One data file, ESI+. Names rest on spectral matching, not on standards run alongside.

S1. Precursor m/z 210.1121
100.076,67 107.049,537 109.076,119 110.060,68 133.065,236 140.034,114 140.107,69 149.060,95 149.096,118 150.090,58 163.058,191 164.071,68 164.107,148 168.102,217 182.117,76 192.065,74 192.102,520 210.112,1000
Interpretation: C11H16NO3+; most likely C11H15NO3 as [M+H]+. No structure assigned. Estimated probability 0.92. Retention time: 63 s.
Peak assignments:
  m/z 100.076 C5H10NO+
  m/z 107.049 C7H7O+
  m/z 110.060 C6H8NO+
  m/z 133.065 C9H9O+ (C2H7NO2 lost)
  m/z 140.034 C6H6NO3+ (C5H10 lost)
  m/z 140.107 C8H14NO+ (C3H2O2 lost)
  m/z 149.060 C9H9O2+ (C2H7NO lost)
  m/z 149.096 C10H13O+ (CH3NO2 lost)
  m/z 150.090 C9H12NO+ (C2H4O2 lost)
  m/z 164.071 C9H10NO2+ (C2H6O lost)
  m/z 164.107 C10H14NO+ (CH2O2 lost)
  m/z 168.102 C9H14NO2+ (C2H2O lost)
  m/z 182.117 C10H16NO2+ (CO lost)
  m/z 192.102 C11H14NO2+ (H2O lost)
  m/z 210.112 C11H16NO3+ precursor

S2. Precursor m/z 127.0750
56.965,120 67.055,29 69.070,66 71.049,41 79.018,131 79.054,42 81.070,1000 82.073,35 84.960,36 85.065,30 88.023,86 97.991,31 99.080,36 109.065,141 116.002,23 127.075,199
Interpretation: C7H11O2+; most likely C7H10O2 as [M+H]+. No structure assigned. Estimated probability 0.91. Retention time: 50 s.
Candidates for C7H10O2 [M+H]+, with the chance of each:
  0.30 CC1CC(C)C(=O)C1=O
  0.11 1-Cyclohexene-1-carboxylic acid, O=C(O)C1=CCCCC1
  0.05 3,4-Dimethyl-1,2-cyclopentanedione, CC1CC(=O)C(=O)C1C
  0.05 3-Methyl-1,2-cyclohexanedione, CC1CCCC(=O)C1=O
  0.03 3,3-dimethylcyclopentane-1,2-dione, CC1(C)CCC(=O)C1=O
  0.46 something else
Peak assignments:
  m/z 69.070 C5H9+ (C2H2O2 lost)
  m/z 71.049 C4H7O+ (C3H4O lost)
  m/z 79.018 C5H3O+ (C2H8O lost)
  m/z 79.054 C6H7+ (CH4O2 lost)
  m/z 81.070 C6H9+ (CH2O2 lost)
  m/z 109.065 C7H9O+ (H2O lost)
  m/z 127.075 C7H11O2+ precursor

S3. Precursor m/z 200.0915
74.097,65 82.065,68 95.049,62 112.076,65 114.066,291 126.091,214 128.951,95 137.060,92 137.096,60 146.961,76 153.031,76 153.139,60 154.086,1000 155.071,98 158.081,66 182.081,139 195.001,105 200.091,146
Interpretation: The ion is C9H14NO4+. Estimated probability 1.00. Retention time: 62 s.
Candidates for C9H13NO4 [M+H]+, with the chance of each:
  0.14 1-(2-oxopropanoyl)piperidine-2-carboxylic acid, CC(=O)C(=O)N1CCCCC1C(=O)O
  0.86 something else
Peak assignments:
  m/z 82.065 C5H8N+
  m/z 95.049 C6H7O+
  m/z 112.076 C6H10NO+ (C3H4O3 lost)
  m/z 126.091 C7H12NO+ (C2H2O3 lost)
  m/z 137.060 C8H9O2+ (CH5NO2 lost)
  m/z 154.086 C8H12NO2+ (CH2O2 lost)
  m/z 155.071 C8H11O3+ (CH3NO lost)
  m/z 158.081 C7H12NO3+ (C2H2O lost)
  m/z 182.081 C9H12NO3+ (H2O lost)
  m/z 200.091 C9H14NO4+ precursor

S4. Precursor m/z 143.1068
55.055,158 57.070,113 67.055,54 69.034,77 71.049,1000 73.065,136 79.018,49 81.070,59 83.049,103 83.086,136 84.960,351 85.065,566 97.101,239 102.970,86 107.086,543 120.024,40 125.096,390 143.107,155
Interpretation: C8H15O2+; most likely C8H14O2 as [M+H]+. No structure assigned. Estimated probability 0.89. Retention time: 57 s.
Peak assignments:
  m/z 55.055 C4H7+ (C4H8O2 lost)
  m/z 57.070 C4H9+ (C4H6O2 lost)
  m/z 67.055 C5H7+ (C3H8O2 lost)
  m/z 69.034 C4H5O+ (C4H10O lost)
  m/z 71.049 C4H7O+ (C4H8O lost)
  m/z 73.065 C4H9O+ (C4H6O lost)
  m/z 81.070 C6H9+ (C2H6O2 lost)
  m/z 83.049 C5H7O+ (C3H8O lost)
  m/z 83.086 C6H11+ (C2H4O2 lost)
  m/z 85.065 C5H9O+ (C3H6O lost)
  m/z 97.101 C7H13+ (CH2O2 lost)
  m/z 107.086 C8H11+ (2 H2O lost)
  m/z 125.096 C8H13O+ (H2O lost)
  m/z 143.107 C8H15O2+ precursor

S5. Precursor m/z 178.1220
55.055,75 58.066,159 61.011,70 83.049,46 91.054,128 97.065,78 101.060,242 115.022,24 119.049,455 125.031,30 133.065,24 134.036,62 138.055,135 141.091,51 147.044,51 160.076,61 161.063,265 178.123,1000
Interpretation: C11H16NO+; most likely C11H15NO as [M+H]+. No structure assigned. Estimated probability 0.94. Retention time: 47 s.
Candidates, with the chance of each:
  0.07 Deterenol, CC(C)NCC(O)c1ccc(O)cc1 as [M+H-H2O]+
  0.03 2-butylbenzamide, CCCCc1ccccc1C(N)=O as [M+H]+
  0.90 something else
Peak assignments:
  m/z 55.055 C4H7+
  m/z 58.066 C3H8N+
  m/z 83.049 C5H7O+ (C6H9N lost)
  m/z 91.054 C7H7+ (C4H9NO lost)
  m/z 97.065 C6H9O+ (C5H7N lost)
  m/z 119.049 C8H7O+ (C3H9N lost)
  m/z 133.065 C9H9O+ (C2H7N lost)
  m/z 178.123 C11H16NO+ precursor

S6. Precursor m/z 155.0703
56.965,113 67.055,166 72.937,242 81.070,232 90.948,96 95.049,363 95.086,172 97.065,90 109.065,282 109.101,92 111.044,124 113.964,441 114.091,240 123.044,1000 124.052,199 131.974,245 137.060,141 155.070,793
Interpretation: C8H11O3+; most likely C8H10O3 as [M+H]+. No structure assigned. Estimated probability 0.93. Retention time: 66 s.
Peak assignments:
  m/z 67.055 C5H7+ (C3H4O3 lost)
  m/z 81.070 C6H9+ (C2H2O3 lost)
  m/z 95.049 C6H7O+ (C2H4O2 lost)
  m/z 97.065 C6H9O+ (C2H2O2 lost)
  m/z 109.065 C7H9O+ (CH2O2 lost)
  m/z 111.044 C6H7O2+ (C2H4O lost)
  m/z 123.044 C7H7O2+ (CH4O lost)
  m/z 124.052 C7H8O2+•
  m/z 137.060 C8H9O2+ (H2O lost)
  m/z 155.070 C8H11O3+ precursor

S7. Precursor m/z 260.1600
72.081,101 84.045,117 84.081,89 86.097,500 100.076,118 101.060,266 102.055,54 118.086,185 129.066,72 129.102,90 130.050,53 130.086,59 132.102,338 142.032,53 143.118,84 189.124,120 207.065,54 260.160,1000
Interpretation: C11H22N3O4+; most likely C11H21N3O4 as [M+H]+. No structure assigned. Estimated probability 0.96. Retention time: 63 s.
Peak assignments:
  m/z 72.081 C4H10N+
  m/z 84.045 C4H6NO+
  m/z 84.081 C5H10N+
  m/z 86.097 C5H12N+
  m/z 100.076 C5H10NO+
  m/z 101.060 C5H9O2+
  m/z 102.055 C4H8NO2+
  m/z 118.086 C5H12NO2+
  m/z 129.066 C5H9N2O2+
  m/z 129.102 C6H13N2O+
  m/z 130.050 C5H8NO3+
  m/z 130.086 C6H12NO2+
  m/z 132.102 C6H14NO2+
  m/z 143.118 C7H15N2O+
  m/z 189.124 C8H17N2O3+ (C3H5NO lost)
  m/z 260.160 C11H22N3O4+ precursor

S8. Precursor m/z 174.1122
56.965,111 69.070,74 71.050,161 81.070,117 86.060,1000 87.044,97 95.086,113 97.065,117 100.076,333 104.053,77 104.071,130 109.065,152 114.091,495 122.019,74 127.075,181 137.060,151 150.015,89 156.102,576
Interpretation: C8H16NO3+; most likely C8H15NO3 as [M+H]+. No structure assigned. Estimated probability 0.83. Retention time: 67 s.
Peak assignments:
  m/z 69.070 C5H9+
  m/z 71.050 C4H7O+
  m/z 81.070 C6H9+ (C2H7NO3 lost)
  m/z 86.060 C4H8NO+ (C4H8O2 lost)
  m/z 87.044 C4H7O2+ (C4H9NO lost)
  m/z 95.086 C7H11+ (CH5NO3 lost)
  m/z 97.065 C6H9O+ (C2H7NO2 lost)
  m/z 100.076 C5H10NO+ (C3H6O2 lost)
  m/z 104.071 C4H10NO2+ (C4H6O lost)
  m/z 109.065 C7H9O+ (CH7NO2 lost)
  m/z 114.091 C6H12NO+ (C2H4O2 lost)
  m/z 127.075 C7H11O2+ (CH5NO lost)
  m/z 156.102 C8H14NO2+ (H2O lost)

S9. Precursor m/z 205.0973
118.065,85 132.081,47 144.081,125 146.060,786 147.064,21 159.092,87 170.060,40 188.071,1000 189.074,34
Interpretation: [M+H]+, C11H12N2O2, c1cccc2[nH]cc(CC(N)C(=O)O)c12, Tryptophan [level 2] Alternative with the same formula: O=C(O)CNCc1c[nH]c2ccccc12. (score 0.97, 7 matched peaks). Retention time: 66 s.
Peak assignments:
  m/z 118.065 C8H8N+ (C3H5NO2 lost)
  m/z 132.081 C9H10N+ (C2H3NO2 lost)
  m/z 144.081 C10H10N+ (CH3NO2 lost)
  m/z 146.060 C9H8NO+ (C2H5NO lost)
  m/z 159.092 C10H11N2+ (CH2O2 lost)
  m/z 170.060 C11H8NO+ (H2O + NH3 lost)
  m/z 188.071 C11H10NO2+ (NH3 lost)

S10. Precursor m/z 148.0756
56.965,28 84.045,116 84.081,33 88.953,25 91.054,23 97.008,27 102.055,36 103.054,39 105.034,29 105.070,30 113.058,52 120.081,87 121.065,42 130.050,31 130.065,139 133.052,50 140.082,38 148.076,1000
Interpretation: The ion is C9H10NO+. Estimated probability 1.00. Retention time: 63 s.
Peak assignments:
  m/z 84.045 C4H6NO+ (C5H4 lost)
  m/z 91.054 C7H7+ (C2H3NO lost)
  m/z 103.054 C8H7+ (CH3NO lost)
  m/z 105.034 C7H5O+ (C2H5N lost)
  m/z 105.070 C8H9+ (HNCO lost)
  m/z 120.081 C8H10N+ (CO lost)
  m/z 121.065 C8H9O+ (HCN lost)
  m/z 130.065 C9H8N+ (H2O lost)
  m/z 133.052 C8H7NO+•
  m/z 148.076 C9H10NO+ precursor

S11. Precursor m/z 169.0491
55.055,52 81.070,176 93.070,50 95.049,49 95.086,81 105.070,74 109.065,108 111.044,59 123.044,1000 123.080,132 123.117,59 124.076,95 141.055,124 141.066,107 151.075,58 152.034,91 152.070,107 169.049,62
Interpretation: C8H9O4+; most likely C8H8O4 as [M+H]+. No structure assigned. Estimated probability 0.95. Retention time: 58 s.
Peak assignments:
  m/z 55.055 C4H7+
  m/z 81.070 C6H9+ (C2O4 lost)
  m/z 95.049 C6H7O+ (C2H2O3 lost)
  m/z 111.044 C6H7O2+ (C2H2O2 lost)
  m/z 123.044 C7H7O2+ (CH2O2 lost)
  m/z 141.055 C7H9O3+ (CO lost)
  m/z 169.049 C8H9O4+ precursor

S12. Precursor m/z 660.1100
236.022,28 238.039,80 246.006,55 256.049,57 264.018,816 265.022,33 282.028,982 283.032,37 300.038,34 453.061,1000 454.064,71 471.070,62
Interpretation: No confident match or formula. Retention time: 52 s.

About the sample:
Sample origin: Homo sapiens
Instrument: Q Exactive
Study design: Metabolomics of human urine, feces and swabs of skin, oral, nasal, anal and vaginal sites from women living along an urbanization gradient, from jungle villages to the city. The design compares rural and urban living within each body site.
Run details: extract: ethanol-water (9:1); material: feces; method: C18 positive ESI, Q Exactive; clinical group: healthy
Dataset: Amerindians UrbanizationGradient
